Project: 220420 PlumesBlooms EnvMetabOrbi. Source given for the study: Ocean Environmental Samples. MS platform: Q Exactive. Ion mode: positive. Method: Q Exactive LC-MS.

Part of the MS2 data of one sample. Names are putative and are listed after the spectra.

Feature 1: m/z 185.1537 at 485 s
(81.0701 16) C6H9+|(83.0858 4)|(84.9599 3)|(85.0650 100) C5H9O+|(93.0700 7) C7H9+ (C4H12O2 lost)|(95.0855 4)|(107.0857 7) C8H11+ (C3H10O2 lost)|(109.1014 8) C8H13+ (C3H8O2 lost)|(111.0805 8) C7H11O+ (C4H10O lost)|(114.0915 4)|(114.9563 5)|(116.9721 3)|(117.9798 4)|(121.1012 5) C9H13+ (C2H8O2 lost)|(123.1169 26) C9H15+ (C2H6O2 lost)|(127.1118 7) C8H15O+ (C3H6O lost)|(149.1327 17) C11H17+ (2 H2O lost)|(167.1432 33) C11H19O+ (H2O lost)
Feature 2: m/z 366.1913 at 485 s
(225.1279 21) C16H17O+|(229.1221 21) C15H17O2+|(243.1383 38) C16H19O2+|(257.1536 22) C17H21O2+|(271.1330 45) C17H19O3+ (C2H9NO3 lost)|(285.1485 26) C18H21O3+ (CH7NO3 lost)|(285.1848 32)|(289.1435 35) C17H21O4+ (C2H7NO2 lost)|(299.1279 37) C18H19O4+ (CH9NO2 lost)|(303.1591 59) C18H23O4+ (CH5NO2 lost)|(303.1955 22)|(313.1798 35)|(317.1387 53) C18H21O5+ (CH7NO lost)|(331.1537 82) C19H23O5+ (H2O + NH3 lost)|(331.1909 69)|(349.1647 100) C19H25O6+ (NH3 lost)|(349.2019 40)|(366.1948 21) C19H28NO6+ (precursor)
Feature 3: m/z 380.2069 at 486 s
(203.1068 25) C13H15O2+|(239.1435 19) C17H19O+|(243.1382 20) C16H19O2+|(257.1539 34) C17H21O2+|(267.1383 22) C18H19O2+|(271.1696 28) C18H23O2+|(285.1487 45) C18H21O3+ (C2H9NO3 lost)|(299.1644 44) C19H23O3+ (CH7NO3 lost)|(303.1230 17) C17H19O5+ (C3H11NO lost)|(303.1591 34) C18H23O4+ (C2H7NO2 lost)|(313.1439 27) C19H21O4+ (CH9NO2 lost)|(317.1750 95) C19H25O4+ (CH5NO2 lost)|(327.1591 26) C20H23O4+ (2 H2O + NH3 lost)|(331.1543 42) C19H23O5+ (CH7NO lost)|(345.1698 97) C20H25O5+ (H2O + NH3 lost)|(345.2072 19)|(363.1809 100) C20H27O6+ (NH3 lost)|(380.2090 19) C20H30NO6+ (precursor)
Feature 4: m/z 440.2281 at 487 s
(243.1391 29) C16H19O2+|(267.1379 33)|(285.1485 43)|(299.1642 37) C19H23O3+|(313.1437 40) C19H21O4+|(327.1592 44) C20H23O4+|(331.1543 44) C19H23O5+|(345.1331 36) C19H21O6+ (C3H13NO2 lost)|(345.1704 75) C20H25O5+ (C2H9NO3 lost)|(355.1539 31) C21H23O5+ (CH11NO3 lost)|(359.1859 39) C21H27O5+ (CH7NO3 lost)|(363.1454 30) C19H23O7+ (C3H11NO lost)|(363.1801 34) C20H27O6+ (C2H7NO2 lost)|(373.1648 74) C21H25O6+ (CH9NO2 lost)|(377.1996 44)|(391.1758 100) C21H27O7+ (CH7NO lost)|(405.1890 62)|(423.2087 52)
Feature 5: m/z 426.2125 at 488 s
(257.1175 39)|(271.1330 43)|(285.1488 41) C18H21O3+|(299.1278 55) C18H19O4+|(313.1438 48) C19H21O4+|(317.1385 53) C18H21O5+|(317.1756 39) C19H25O4+|(331.1541 78) C19H23O5+ (C2H9NO3 lost)|(335.1488 43) C18H23O6+ (C3H9NO2 lost)|(345.1331 51) C19H21O6+ (C2H11NO2 lost)|(349.1649 64) C19H25O6+ (C2H7NO2 lost)|(359.1488 74) C20H23O6+ (CH9NO2 lost)|(359.1866 39)|(363.1801 45) C20H27O6+ (CH5NO2 lost)|(377.1595 100) C20H25O7+ (CH7NO lost)|(391.1743 76)|(391.2135 56)|(409.1847 74)
Feature 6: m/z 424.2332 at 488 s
(241.1234 37)|(269.1532 38)|(301.1436 40)|(311.1645 43) C20H23O3+|(329.1755 54) C20H25O4+ (C2H9NO3 lost)|(343.1909 55) C21H27O4+ (CH7NO3 lost)|(347.1482 50)|(347.1863 44) C20H27O5+ (C2H7NO2 lost)|(357.1704 54) C21H25O5+ (CH9NO2 lost)|(361.1639 37) C20H25O6+ (C2H9NO lost)|(361.2016 57) C21H29O5+ (CH5NO2 lost)|(371.1837 42)|(375.1430 49)|(375.1819 71) C21H27O6+ (CH7NO lost)|(389.1572 47)|(389.1967 100) C22H29O6+ (H2O + NH3 lost)|(407.1687 53)|(407.2155 67)
Feature 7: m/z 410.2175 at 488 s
(241.1221 25)|(255.1381 38)|(269.1537 38) C18H21O2+|(283.1333 30) C18H19O3+|(287.1644 30) C18H23O3+|(297.1488 35) C19H21O3+|(301.1436 38) C18H21O4+|(315.1595 70) C19H23O4+ (C2H9NO3 lost)|(319.1543 26) C18H23O5+ (C3H9NO2 lost)|(329.1753 38) C20H25O4+ (CH7NO3 lost)|(333.1703 58) C19H25O5+ (C2H7NO2 lost)|(343.1545 62) C20H23O5+ (CH9NO2 lost)|(347.1859 48) C20H27O5+ (CH5NO2 lost)|(357.1693 28) C21H25O5+ (2 H2O + NH3 lost)|(361.1650 90) C20H25O6+ (CH7NO lost)|(375.1801 100) C21H27O6+ (H2O + NH3 lost)|(375.2196 29)|(393.1915 91) C21H29O7+ (NH3 lost)
Feature 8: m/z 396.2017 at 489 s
(259.1335 36) C16H19O3+|(273.1490 48) C17H21O3+|(283.1377 31)|(287.1284 33) C17H19O4+|(287.1643 51) C18H23O3+|(301.1438 72) C18H21O4+ (C2H9NO3 lost)|(301.1798 42) C19H25O3+ (CH5NO4 lost)|(315.1594 42) C19H23O4+ (CH7NO3 lost)|(315.1955 35)|(319.1544 58) C18H23O5+ (C2H7NO2 lost)|(329.1385 50) C19H21O5+ (CH9NO2 lost)|(333.1701 93) C19H25O5+ (CH5NO2 lost)|(343.1913 44)|(347.1493 76) C19H23O6+ (CH7NO lost)|(361.1639 84) C20H25O6+ (H2O + NH3 lost)|(361.2022 73)|(379.1750 100) C20H27O7+ (NH3 lost)|(379.2140 39)
Feature 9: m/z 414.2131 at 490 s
(217.1228 42) C14H17O2+|(227.1082 34)|(241.1233 36)|(245.1181 49)|(259.1328 50)|(273.1487 33) C17H21O3+|(287.1281 48) C17H19O4+|(301.1438 50) C18H21O4+|(305.1386 61) C17H21O5+|(319.1544 66) C18H23O5+ (C2H9NO3 lost)|(333.1376 35)|(333.1671 32)|(337.1649 49) C18H25O6+ (C2H7NO2 lost)|(347.1491 63) C19H23O6+ (CH9NO2 lost)|(361.1634 32)|(365.1596 100) C19H25O7+ (CH7NO lost)|(379.1736 68)|(397.1856 44) C20H29O8+ (NH3 lost)
Feature 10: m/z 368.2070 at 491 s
(227.1434 26) C16H19O+|(231.1377 24) C15H19O2+|(245.1539 42) C16H21O2+|(255.1382 24) C17H19O2+|(259.1690 27) C17H23O2+|(273.1486 62) C17H21O3+ (C2H9NO3 lost)|(287.1643 44) C18H23O3+ (CH7NO3 lost)|(291.1230 27) C16H19O5+ (C3H11NO lost)|(291.1594 44) C17H23O4+ (C2H7NO2 lost)|(301.1438 42) C18H21O4+ (CH9NO2 lost)|(305.1751 53) C18H25O4+ (CH5NO2 lost)|(315.1588 31) C19H23O4+ (2 H2O + NH3 lost)|(315.1960 23)|(319.1543 80) C18H23O5+ (CH7NO lost)|(333.1699 100) C19H25O5+ (H2O + NH3 lost)|(333.2067 27)|(351.1423 29)|(351.1802 89) C19H27O6+ (NH3 lost)
Feature 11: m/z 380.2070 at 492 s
(197.1328 14) C15H17+|(225.1278 16)|(239.1432 16) C17H19O+|(243.1391 18) C16H19O2+|(257.1542 37) C17H21O2+|(267.1382 20) C18H19O2+|(271.1335 16) C17H19O3+|(271.1681 20)|(285.1488 45) C18H21O3+ (C2H9NO3 lost)|(299.1640 36) C19H23O3+ (CH7NO3 lost)|(303.1595 37) C18H23O4+ (C2H7NO2 lost)|(313.1435 27) C19H21O4+ (CH9NO2 lost)|(317.1752 49) C19H25O4+ (CH5NO2 lost)|(327.1592 31) C20H23O4+ (2 H2O + NH3 lost)|(331.1545 57) C19H23O5+ (CH7NO lost)|(345.1698 83) C20H25O5+ (H2O + NH3 lost)|(345.2072 19)|(363.1807 100) C20H27O6+ (NH3 lost)
Feature 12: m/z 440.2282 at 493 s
(243.1382 34) C16H19O2+|(285.1488 43)|(299.1645 51) C19H23O3+|(313.1432 48) C19H21O4+|(317.1755 31) C19H25O4+|(327.1594 48) C20H23O4+|(331.1541 40) C19H23O5+|(345.1700 73) C20H25O5+ (C2H9NO3 lost)|(351.2309 45)|(359.1863 36) C21H27O5+ (CH7NO3 lost)|(363.1811 37) C20H27O6+ (C2H7NO2 lost)|(369.2441 56)|(373.1647 62) C21H25O6+ (CH9NO2 lost)|(377.1970 56) C21H29O6+ (CH5NO2 lost)|(387.1740 35)|(391.1755 90) C21H27O7+ (CH7NO lost)|(405.1906 100) C22H29O7+ (H2O + NH3 lost)|(423.2052 58)
Feature 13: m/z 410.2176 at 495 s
(241.1228 28)|(255.1381 37)|(269.1538 35) C18H21O2+|(273.1490 34) C17H21O3+|(283.1333 29) C18H19O3+|(287.1642 28) C18H23O3+|(297.1488 46) C19H21O3+|(301.1438 42) C18H21O4+|(315.1590 67) C19H23O4+ (C2H9NO3 lost)|(329.1755 38) C20H25O4+ (CH7NO3 lost)|(333.1701 56) C19H25O5+ (C2H7NO2 lost)|(343.1545 67) C20H23O5+ (CH9NO2 lost)|(347.1856 61) C20H27O5+ (CH5NO2 lost)|(357.1695 43) C21H25O5+ (2 H2O + NH3 lost)|(361.1650 91) C20H25O6+ (CH7NO lost)|(375.1801 100) C21H27O6+ (H2O + NH3 lost)|(375.2191 32)|(393.1917 95) C21H29O7+ (NH3 lost)
Feature 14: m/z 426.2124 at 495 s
(229.1230 42) C15H17O2+|(243.1384 43) C16H19O2+|(271.1331 62)|(285.1487 45) C18H21O3+|(299.1283 57) C18H19O4+|(303.1593 45) C18H23O4+|(313.1435 53) C19H21O4+|(317.1391 50) C18H21O5+|(331.1545 90) C19H23O5+ (C2H9NO3 lost)|(331.1909 38) C20H27O4+ (CH5NO4 lost)|(349.1647 57) C19H25O6+ (C2H7NO2 lost)|(359.1483 63) C20H23O6+ (CH9NO2 lost)|(359.1867 39)|(363.1803 42) C20H27O6+ (CH5NO2 lost)|(377.1593 100) C20H25O7+ (CH7NO lost)|(391.1698 79)|(391.2131 48)|(409.1833 67)
Feature 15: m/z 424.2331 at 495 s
(101.0600 53) C5H9O2+|(240.2322 52) C15H30NO+|(241.2358 77)|(269.1532 41)|(311.1641 42) C20H23O3+|(329.1382 54) C19H21O5+ (C3H13NO2 lost)|(329.1753 73) C20H25O4+ (C2H9NO3 lost)|(343.1905 50) C21H27O4+ (CH7NO3 lost)|(347.1486 41) C19H23O6+ (C3H11NO lost)|(347.1870 44)|(357.1704 56) C21H25O5+ (CH9NO2 lost)|(361.2020 64) C21H29O5+ (CH5NO2 lost)|(371.1852 56) C22H27O5+ (2 H2O + NH3 lost)|(375.1385 55)|(375.1847 76)|(389.1971 100) C22H29O6+ (H2O + NH3 lost)|(407.1677 47)|(407.2132 89)
Feature 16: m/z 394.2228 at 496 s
(257.1535 22) C17H21O2+|(271.1693 31) C18H23O2+|(281.1538 30) C19H21O2+|(299.1280 27) C18H19O4+ (C3H13NO2 lost)|(299.1646 54) C19H23O3+ (C2H9NO3 lost)|(313.1802 42) C20H25O3+ (CH7NO3 lost)|(317.1383 26) C18H21O5+ (C3H11NO lost)|(317.1750 37) C19H25O4+ (C2H7NO2 lost)|(327.1592 50) C20H23O4+ (CH9NO2 lost)|(331.1540 25) C19H23O5+ (C2H9NO lost)|(331.1909 60) C20H27O4+ (CH5NO2 lost)|(341.1756 36) C21H25O4+ (2 H2O + NH3 lost)|(345.1329 23)|(345.1700 61) C20H25O5+ (CH7NO lost)|(359.1474 27)|(359.1858 100) C21H27O5+ (H2O + NH3 lost)|(377.1581 44)|(377.1968 84) C21H29O6+ (NH3 lost)
Feature 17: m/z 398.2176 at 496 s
(187.1122 30) C13H15O+|(229.1221 36)|(243.1018 32)|(243.1382 44)|(257.1532 33) C17H21O2+|(261.1491 31) C16H21O3+|(271.1330 38) C17H19O3+|(285.1490 40) C18H21O3+|(289.1432 32) C17H21O4+|(303.1231 38) C17H19O5+ (C3H13NO2 lost)|(303.1592 75) C18H23O4+ (C2H9NO3 lost)|(317.1747 38) C19H25O4+ (CH7NO3 lost)|(321.1702 54) C18H25O5+ (C2H7NO2 lost)|(331.1546 69) C19H23O5+ (CH9NO2 lost)|(335.1859 70) C19H27O5+ (CH5NO2 lost)|(349.1650 100) C19H25O6+ (CH7NO lost)|(363.1805 100) C20H27O6+ (H2O + NH3 lost)|(381.1914 74) C20H29O7+ (NH3 lost)
Feature 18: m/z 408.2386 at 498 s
(225.1277 27)|(285.1486 30)|(313.1435 35) C19H21O4+ (C3H13NO2 lost)|(313.1801 39) C20H25O3+ (C2H9NO3 lost)|(327.1588 30) C20H23O4+ (C2H11NO2 lost)|(327.1956 39) C21H27O3+ (CH7NO3 lost)|(331.1545 40) C19H23O5+ (C3H11NO lost)|(341.1440 31)|(341.1723 32)|(345.1694 54) C20H25O5+ (C2H9NO lost)|(345.2076 33)|(355.1906 45) C22H27O4+ (2 H2O + NH3 lost)|(359.1496 46)|(359.1858 38) C21H27O5+ (CH7NO lost)|(373.1636 54)|(373.2015 100) C22H29O5+ (H2O + NH3 lost)|(391.1740 65)|(391.2132 75) C22H31O6+ (NH3 lost)
Feature 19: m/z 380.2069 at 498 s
(197.1328 29) C15H17+|(208.1339 36) C12H18NO2+|(225.1284 18)|(239.1436 26) C17H19O+|(243.1383 19) C16H19O2+|(257.1538 29) C17H21O2+|(267.1381 22) C18H19O2+|(271.1694 50) C18H23O2+|(285.1494 43) C18H21O3+ (C2H9NO3 lost)|(299.1649 43) C19H23O3+ (CH7NO3 lost)|(303.1593 36) C18H23O4+ (C2H7NO2 lost)|(313.1439 26) C19H21O4+ (CH9NO2 lost)|(317.1750 57) C19H25O4+ (CH5NO2 lost)|(327.1591 23) C20H23O4+ (2 H2O + NH3 lost)|(331.1544 42) C19H23O5+ (CH7NO lost)|(345.1698 74) C20H25O5+ (H2O + NH3 lost)|(345.2071 18)|(363.1802 100) C20H27O6+ (NH3 lost)
Feature 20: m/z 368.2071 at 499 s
(185.1328 23) C14H17+|(217.1226 27) C14H17O2+|(231.1383 21) C15H19O2+|(245.1534 31) C16H21O2+|(255.1382 27) C17H19O2+|(259.1342 22)|(259.1699 35) C17H23O2+|(273.1486 48) C17H21O3+ (C2H9NO3 lost)|(287.1640 38) C18H23O3+ (CH7NO3 lost)|(291.1595 37) C17H23O4+ (C2H7NO2 lost)|(301.1437 43) C18H21O4+ (CH9NO2 lost)|(305.1750 48) C18H25O4+ (CH5NO2 lost)|(315.1590 27) C19H23O4+ (2 H2O + NH3 lost)|(319.1542 74) C18H23O5+ (CH7NO lost)|(333.1696 100) C19H25O5+ (H2O + NH3 lost)|(333.2064 23)|(351.1422 23)|(351.1804 91) C19H27O6+ (NH3 lost)

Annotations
1 (185.1537): C11H21O2+; most likely C11H20O2 as [M+H]+. No structure assigned.
2 (366.1913): C19H28NO6+; most likely C19H24O6 as [M+NH4]+. No structure assigned.
3 (380.2069): C20H30NO6+; most likely C20H26O6 as [M+NH4]+. No structure assigned.
4 (440.2281): C22H34NO8+; most likely C22H30O8 as [M+NH4]+. No structure assigned.
5 (426.2125): C21H32NO8+; most likely C21H28O8 as [M+NH4]+. No structure assigned.
6 (424.2332): C22H34NO7+; most likely C22H30O7 as [M+NH4]+. No structure assigned.
7 (410.2175): C21H32NO7+; most likely C21H28O7 as [M+NH4]+. No structure assigned.
8 (396.2017): C20H30NO7+; most likely C20H26O7 as [M+NH4]+. No structure assigned.
9 (414.2131): C20H32NO8+; most likely C20H28O8 as [M+NH4]+. No structure assigned.
10 (368.2070): C19H30NO6+; most likely C19H26O6 as [M+NH4]+. No structure assigned.
11 (380.2070): C20H30NO6+; most likely C20H26O6 as [M+NH4]+. No structure assigned.
12 (440.2282): C22H34NO8+; most likely C22H30O8 as [M+NH4]+. No structure assigned.
13 (410.2176): C21H32NO7+; most likely C21H28O7 as [M+NH4]+. No structure assigned.
14 (426.2124): C21H32NO8+; most likely C21H28O8 as [M+NH4]+. No structure assigned.
15 (424.2331): Ion formula C22H34NO7+; adduct and structure open.
16 (394.2228): C21H32NO6+; most likely C21H28O6 as [M+NH4]+. No structure assigned.
17 (398.2176): C20H32NO7+; most likely C20H28O7 as [M+NH4]+. No structure assigned.
18 (408.2386): C22H34NO6+; most likely C22H30O6 as [M+NH4]+. No structure assigned.
19 (380.2069): Ion formula C20H30NO6+; adduct and structure open.
20 (368.2071): C19H30NO6+; most likely C19H26O6 as [M+NH4]+. No structure assigned.
